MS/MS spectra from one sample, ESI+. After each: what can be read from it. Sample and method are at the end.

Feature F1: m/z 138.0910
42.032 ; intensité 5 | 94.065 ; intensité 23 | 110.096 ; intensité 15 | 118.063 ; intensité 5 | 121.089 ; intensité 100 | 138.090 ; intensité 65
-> Likely formula C8H11NO ([M+H]+, ion C8H12NO+). Estimated probability 0.95. Retention time: 79.6 min.
Fragment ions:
m/z 138.090 C8H12NO+ (precursor)
m/z 110.096 C7H12N+ (CO lost)
m/z 94.065 C6H8N+ (C2H4O lost)
Structure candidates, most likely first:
C=C1C=C[N+]2([O-])CCCC12 as [M+H]+ (in silico): 0.09
1-hydroxy-2,4,6-trimethylpyridin-1-ium, Cc1cc(C)[n+](O)c(C)c1 as [M]+: 0.07
1-hydroxy-2-prop-2-enyl-4H-pyridine, C=CCC1=CCC=CN1O as [M+H]+: 0.05
not listed: 0.79

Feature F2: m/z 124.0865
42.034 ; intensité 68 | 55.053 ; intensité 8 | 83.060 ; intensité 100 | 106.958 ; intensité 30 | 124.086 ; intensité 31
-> The ion is C6H10N3+. Class: Organonitrogen compounds. Estimated probability 1.00. Retention time: 79.6 min.
Fragment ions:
m/z 124.086 C6H10N3+ (precursor)
m/z 83.060 C4H7N2+ (C2H3N lost)
m/z 55.053 C4H7+ (C2H3N3 lost)
m/z 42.034 C2H4N+ (C4H6N2 lost)

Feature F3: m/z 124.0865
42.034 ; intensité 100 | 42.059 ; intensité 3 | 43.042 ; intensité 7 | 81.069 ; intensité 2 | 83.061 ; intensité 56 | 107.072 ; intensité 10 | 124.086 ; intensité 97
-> The ion is C6H10N3+. Estimated probability 1.00. Retention time: 79.6 min.
Fragment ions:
m/z 124.086 C6H10N3+ (precursor)
m/z 83.061 C4H7N2+ (C2H3N lost)
m/z 42.034 C2H4N+ (C4H6N2 lost)

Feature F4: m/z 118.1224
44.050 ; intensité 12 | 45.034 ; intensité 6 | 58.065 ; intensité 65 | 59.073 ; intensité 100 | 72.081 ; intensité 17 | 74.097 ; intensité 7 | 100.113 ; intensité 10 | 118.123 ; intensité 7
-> The ion is C6H16NO+. Class: Organonitrogen compounds. Estimated probability 1.00. Retention time: 79.8 min.
Fragment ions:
m/z 118.123 C6H16NO+ (precursor)
m/z 100.113 C6H14N+ (H2O lost)
m/z 74.097 C4H12N+ (C2H4O lost)
m/z 72.081 C4H10N+ (C2H6O lost)
m/z 58.065 C3H8N+ (C3H8O lost)
m/z 45.034 C2H5O+ (C4H11N lost)
m/z 44.050 C2H6N+ (C4H10O lost)

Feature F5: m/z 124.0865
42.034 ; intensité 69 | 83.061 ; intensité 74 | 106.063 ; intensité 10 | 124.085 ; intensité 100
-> The ion is C6H10N3+. Estimated probability 1.00. Retention time: 80.2 min.
Fragment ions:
m/z 124.085 C6H10N3+ (precursor)
m/z 83.061 C4H7N2+ (C2H3N lost)
m/z 42.034 C2H4N+ (C4H6N2 lost)

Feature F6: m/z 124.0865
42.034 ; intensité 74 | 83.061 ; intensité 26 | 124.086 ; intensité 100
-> The ion is C6H10N3+. Estimated probability 0.98. Retention time: 80.2 min.
Fragment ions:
m/z 124.086 C6H10N3+ (precursor)
m/z 83.061 C4H7N2+ (C2H3N lost)
m/z 42.034 C2H4N+ (C4H6N2 lost)

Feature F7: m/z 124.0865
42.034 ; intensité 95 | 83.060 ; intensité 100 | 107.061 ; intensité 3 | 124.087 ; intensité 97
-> The ion is C6H10N3+. Estimated probability 1.00. Retention time: 80.7 min.
Fragment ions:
m/z 124.087 C6H10N3+ (precursor)
m/z 83.060 C4H7N2+ (C2H3N lost)
m/z 42.034 C2H4N+ (C4H6N2 lost)

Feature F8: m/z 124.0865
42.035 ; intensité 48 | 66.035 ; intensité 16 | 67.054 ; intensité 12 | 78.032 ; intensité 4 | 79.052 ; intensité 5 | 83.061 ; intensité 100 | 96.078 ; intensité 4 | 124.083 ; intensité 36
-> The ion is C6H10N3+. Estimated probability 1.00. Retention time: 80.8 min.
Fragment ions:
m/z 83.061 C4H7N2+ (C2H3N lost)
m/z 67.054 C5H7+ (CH3N3 lost)
m/z 66.035 C4H4N+ (C2H6N2 lost)
m/z 42.035 C2H4N+ (C4H6N2 lost)

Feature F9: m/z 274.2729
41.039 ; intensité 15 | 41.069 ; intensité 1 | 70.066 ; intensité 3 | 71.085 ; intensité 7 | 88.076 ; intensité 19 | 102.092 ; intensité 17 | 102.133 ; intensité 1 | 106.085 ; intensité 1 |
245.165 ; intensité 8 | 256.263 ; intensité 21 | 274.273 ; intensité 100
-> The ion is C16H36NO2+. Class: Fatty Acyls. Estimated probability 1.00. Retention time: 80.9 min.
Fragment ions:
m/z 274.273 C16H36NO2+ (precursor)
m/z 256.263 C16H34NO+ (H2O lost)
m/z 71.085 C5H11+
m/z 41.039 C3H5+

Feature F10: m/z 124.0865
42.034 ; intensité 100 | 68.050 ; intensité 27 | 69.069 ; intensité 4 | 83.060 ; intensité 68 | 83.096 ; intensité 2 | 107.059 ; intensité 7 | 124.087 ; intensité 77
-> The ion is C6H10N3+. Estimated probability 1.00. Retention time: 81.3 min.
Fragment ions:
m/z 124.087 C6H10N3+ (precursor)
m/z 83.060 C4H7N2+ (C2H3N lost)
m/z 68.050 C4H6N+ (C2H4N2 lost)
m/z 42.034 C2H4N+ (C4H6N2 lost)

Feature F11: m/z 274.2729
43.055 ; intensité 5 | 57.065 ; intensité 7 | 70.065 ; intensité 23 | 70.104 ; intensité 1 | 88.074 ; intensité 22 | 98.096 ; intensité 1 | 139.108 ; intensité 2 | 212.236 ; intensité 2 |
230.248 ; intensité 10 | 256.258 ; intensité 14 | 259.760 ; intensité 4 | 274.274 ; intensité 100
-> Likely formula C16H35NO2 ([M+H]+, ion C16H36NO2+). Estimated probability 0.98. Retention time: 81.4 min.
Fragment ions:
m/z 274.274 C16H36NO2+ (precursor)
m/z 230.248 C14H32NO+ (C2H4O lost)
m/z 212.236 C14H30N+ (C2H6O2 lost)
m/z 98.096 C6H12N+
m/z 88.074 C4H10NO+
m/z 70.065 C4H8N+
m/z 43.055 C3H7+
Structure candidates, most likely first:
Lauryldiethanolamine, CCCCCCCCCCCCN(CCO)CCO as [M+H]+: 0.49
Palmitic acid, CCCCCCCCCCCCCCCC(=O)O as [M+NH4]+: 0.06
not listed: 0.45

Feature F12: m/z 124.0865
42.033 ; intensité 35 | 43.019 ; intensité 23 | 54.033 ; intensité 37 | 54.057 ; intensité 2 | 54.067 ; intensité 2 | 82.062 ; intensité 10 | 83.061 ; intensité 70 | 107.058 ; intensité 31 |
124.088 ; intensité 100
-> The ion is C6H10N3+. Estimated probability 1.00. Retention time: 82.7 min.
Fragment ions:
m/z 124.088 C6H10N3+ (precursor)
m/z 83.061 C4H7N2+ (C2H3N lost)
m/z 54.033 C3H4N+ (C3H6N2 lost)
m/z 42.033 C2H4N+ (C4H6N2 lost)

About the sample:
Organism: Homo sapiens
Instrument: 6545 Q-TOF LC/MS
Study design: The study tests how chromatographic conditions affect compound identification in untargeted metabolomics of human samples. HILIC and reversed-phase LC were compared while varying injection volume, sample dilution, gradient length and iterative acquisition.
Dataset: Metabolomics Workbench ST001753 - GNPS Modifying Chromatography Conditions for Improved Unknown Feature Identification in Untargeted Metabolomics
